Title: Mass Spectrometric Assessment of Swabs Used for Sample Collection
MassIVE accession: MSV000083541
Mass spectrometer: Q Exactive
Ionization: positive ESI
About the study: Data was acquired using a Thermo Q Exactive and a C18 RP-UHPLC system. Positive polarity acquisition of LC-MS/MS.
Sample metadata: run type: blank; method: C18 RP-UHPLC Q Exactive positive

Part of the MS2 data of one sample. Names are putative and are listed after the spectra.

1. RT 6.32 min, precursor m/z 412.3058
strong (>30%): 172.1333 [C9H18NO2+] 412.3064 [precursor] 109.1012 [C8H13+] 154.1228 [C9H16NO+] 240.1960 [C14H26NO2+] 95.0856 [C7H11+]
medium (5-30%): 81.0700 [C6H9+] 137.0961 [C9H13O+] 67.0546 [C5H7+] 222.1854 [C14H24NO+] 196.2059 [C13H26N+] 371.1638 69.0702 [C5H9+] 123.1166 [C9H15+] 142.1230 [C8H16NO+] 119.0855 [C9H11+] 368.3167 [C22H42NO3+ loss of CO2] 83.0858 [C6H11+] 97.1012 [C7H13+] 376.2852 [C23H38NO3+ loss of 2 H2O] 282.2063 [C16H28NO3+] 93.0700 [C7H9+] 394.2956 [C23H40NO4+ loss of H2O] 85.1014 [C6H13+] 55.0546 [C4H7+] 140.1070 [C8H14NO+] 71.0859 [C5H11+] 107.0858 [C8H11+]
2. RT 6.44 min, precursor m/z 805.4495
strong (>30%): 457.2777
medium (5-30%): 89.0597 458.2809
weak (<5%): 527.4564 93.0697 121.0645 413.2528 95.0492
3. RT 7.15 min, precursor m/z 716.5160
strong (>30%): 103.0390 [C4H7O3+] 89.0598 [C4H9O2+] 71.0859 [C5H11+] 133.0860 [C6H13O3+] 57.0704 [C4H9+]
medium (5-30%): 85.1013 [C6H13+] 87.0443 [C4H7O2+] 147.0650 [C6H11O4+] 177.1122 [C8H17O4+] 117.0912 [C6H13O2+] 59.0495 [C3H7O+] 131.0703 [C6H11O3+] 103.0754 [C5H11O2+] 73.0650 [C4H9O+]
weak (<5%): 83.0858 [C6H11+]
4. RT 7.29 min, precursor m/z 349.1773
strong (>30%): 180.9897 [C4H6O6P+] 152.9948 [C3H6O5P+] 162.9791 [C4H4O5P+]
medium (5-30%): 57.0704 [C4H9+] 71.0858 [C5H11+] 85.1012 [C6H13+] 89.0599 [C4H9O2+] 134.9839 [C3H4O4P+]
weak (<5%): 138.0326 199.0004
5. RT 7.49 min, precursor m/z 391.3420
strong (>30%): 89.0598 57.0704 [C4H9+] 71.0859 [C5H11+] 85.1014 [C6H13+] 133.0860 87.0442 [C4H7O2+] 149.0237 195.1227 [C8H19O5+]
medium (5-30%): 163.0966 [C7H15O4+] 103.0389 [C4H7O3+] 59.0496 [C3H7O+] 69.0702 [C5H9+] 81.0701 [C6H9+] 83.0860 [C6H11+] 109.1014 [C8H13+] 119.0857 [C9H11+]
6. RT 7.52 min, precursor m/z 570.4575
strong (>30%): 89.0598 [C4H9O2+] 133.0861 [C6H13O3+]
medium (5-30%): 71.0859 [C5H11+] 57.0704 [C4H9+] 177.1124 [C8H17O4+] 85.1013 [C6H13+] 371.2277
weak (<5%): 73.0652 [C4H9O+] 87.0442 [C4H7O2+] 117.0911 [C6H13O2+] 447.3468
7. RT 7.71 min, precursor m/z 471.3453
strong (>30%): 453.3370 [C30H45O3+ loss of H2O]
medium (5-30%): 383.3318 [C27H43O+ loss of C3H4O3] 454.3371 229.1585 [C16H21O+] 121.1015 [C9H13+] 453.2796 425.3437
weak (<5%): 135.1170 [C10H15+] 93.0704 [C7H9+] 69.0701 [C5H9+] 95.0858 [C7H11+] 397.1381 259.8526 112.8581 133.1015 203.1457 102.0055
8. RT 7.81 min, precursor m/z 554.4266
strong (>30%): 89.0598 [C4H9O2+] 73.0287 [C3H5O2+] 133.0860 [C6H13O3+] 57.0704 [C4H9+] 71.0857 [C5H11+]
medium (5-30%): 85.1013 [C6H13+] 327.2000 177.1129 [C8H17O4+]
weak (<5%): 447.3483 227.2016 [C14H27O2+] 140.9962 151.1133 73.0653 399.7002 107.0708 63.0769

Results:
1 (412.3058): Formula only (level 4): C23H41NO5, [M+H]+.
2 (805.4495): Unassigned.
3 (716.5160): Ion C35H74NO13+, likely [M+NH4]+ of C35H70O13; structure open.
Structure candidates for C35H70O13 [M+NH4]+, most likely first: 49% CCCCCCCCCCCCCOCCOCCOCCOCCOCCOCCOCCOCCOCCOCCOCC(=O)O; 51% other
4 (349.1773): Composition C16H30O6P+; not identified further. Another ion of the same compound would help confirm this.
5 (391.3420): Composition C22H47O5+; not identified further. Class: Organooxygen compounds. (p = 0.98)
6 (570.4575): Level 3: related to the [M+NH4]+ ion of Polidocanol, CCCCCCCCCCCCOCCOCCOCCOCCOCCOCCOCCOCCOCCO, with -CH2O (-30.0106 Da). Ion C29H64NO9+, neutral C29H60O9. The scaffold is a hypothesis.
7 (471.3453): Formula C30H46O4 ([M+H]+), rings plus double bonds: 8. No structure assigned.
8 (554.4266): Ion C28H60NO9+, likely [M+NH4]+ of C28H56O9; structure open. (p = 0.98).
Structure candidates for C28H56O9 [M+NH4]+, most likely first: 25% CCCCCCCCCCCCCC(=O)OCCOCCOCCOCCOCCOCCOCCO; 75% other
